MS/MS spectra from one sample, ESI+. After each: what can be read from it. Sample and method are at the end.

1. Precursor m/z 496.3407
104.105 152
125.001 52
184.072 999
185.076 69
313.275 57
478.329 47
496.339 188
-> The ion is C24H51NO7P+. Class: Glycerophospholipids. RT 7.0 min.
Annotated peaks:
- 125.001 = C2H6O4P+
- 184.072 = C9H12O4+•
- 313.275 = C19H37O3+ (loss of C5H14NO4P)
- 478.329 = C24H49NO6P+ (loss of H2O)
- 496.339 = C24H51NO7P+ precursor

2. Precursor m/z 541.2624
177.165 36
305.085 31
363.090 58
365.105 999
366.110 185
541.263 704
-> Ion C25H42NaO11+, likely [M+Na]+ of C25H42O11; structure open. RT 5.3 min.
Annotated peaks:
- 365.105 = C12H22NaO11+ (loss of C13H20)
- 541.263 = C25H42NaO11+ precursor

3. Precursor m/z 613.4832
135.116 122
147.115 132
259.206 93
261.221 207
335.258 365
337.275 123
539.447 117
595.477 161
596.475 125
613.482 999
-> Ion C39H65O5+, likely [M+H]+ of C39H64O5; structure open. Class: Glycerolipids. RT 10.1 min.
Annotated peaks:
- 135.116 = C10H15+
- 259.206 = C18H27O+
- 261.221 = C18H29O+
- 335.258 = C21H35O3+
- 337.275 = C21H37O3+
- 539.447 = C36H59O3+ (loss of C3H6O2)
- 613.482 = C39H65O5+ precursor

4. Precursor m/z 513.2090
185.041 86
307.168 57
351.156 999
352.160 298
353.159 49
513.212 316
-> Ion C26H34NaO9+, likely [M+Na]+ of C26H34O9; structure open. RT 5.4 min.
Annotated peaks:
- 185.041 = C6H10NaO5+
- 351.156 = C20H24NaO4+ (loss of C6H10O5)
- 513.212 = C26H34NaO9+ precursor

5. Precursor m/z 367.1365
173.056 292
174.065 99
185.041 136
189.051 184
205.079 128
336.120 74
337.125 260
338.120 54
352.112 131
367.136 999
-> Ion C16H24NaO8+, likely [M+Na]+ of C16H24O8; structure open. RT 1.1 min.
Annotated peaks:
- 173.056 = C9H10NaO2+ (loss of C7H14O6)
- 174.065 = C9H11NaO2+•
- 189.051 = C9H10NaO3+ (loss of C7H14O5)
- 336.120 = C15H21NaO7+•
- 337.125 = C15H22NaO7+ (loss of CH2O)
- 352.112 = C15H21NaO8+•
- 367.136 = C16H24NaO8+ precursor

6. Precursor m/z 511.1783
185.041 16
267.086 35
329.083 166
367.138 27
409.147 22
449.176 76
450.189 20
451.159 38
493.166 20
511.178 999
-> Ion C22H32NaO12+, likely [M+Na]+ of C22H32O12; structure open. Class: Saccharolipids. RT 3.8 min.
Annotated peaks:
- 267.086 = C13H15O6+
- 329.083 = C12H18NaO9+ (loss of C10H14O3)
- 449.176 = C21H30NaO9+ (loss of CH2O3)
- 493.166 = C22H30NaO11+ (loss of H2O)
- 511.178 = C22H32NaO12+ precursor

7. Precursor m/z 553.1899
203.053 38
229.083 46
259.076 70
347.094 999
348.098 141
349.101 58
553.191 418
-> Ion C24H34NaO13+, likely [M+Na]+ of C24H34O13; structure open. RT 3.9 min.
Annotated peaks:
- 229.083 = C12H14NaO3+
- 259.076 = C18H11O2+
- 347.094 = C12H20NaO10+
- 553.191 = C24H34NaO13+ precursor

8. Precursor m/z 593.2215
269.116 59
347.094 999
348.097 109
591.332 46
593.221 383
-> Ion C27H38NaO13+, likely [M+Na]+ of C27H38O13; structure open. RT 4.6 min.
Annotated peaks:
- 347.094 = C12H20NaO10+
- 593.221 = C27H38NaO13+ precursor

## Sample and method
Source given for the study: food metagenome
Instrument: maXis
Material: food and beverage
Extract: ethanol
Method: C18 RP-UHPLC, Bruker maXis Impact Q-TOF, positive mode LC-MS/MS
Data set: Global Foodomics dataset 3500
Tags: food
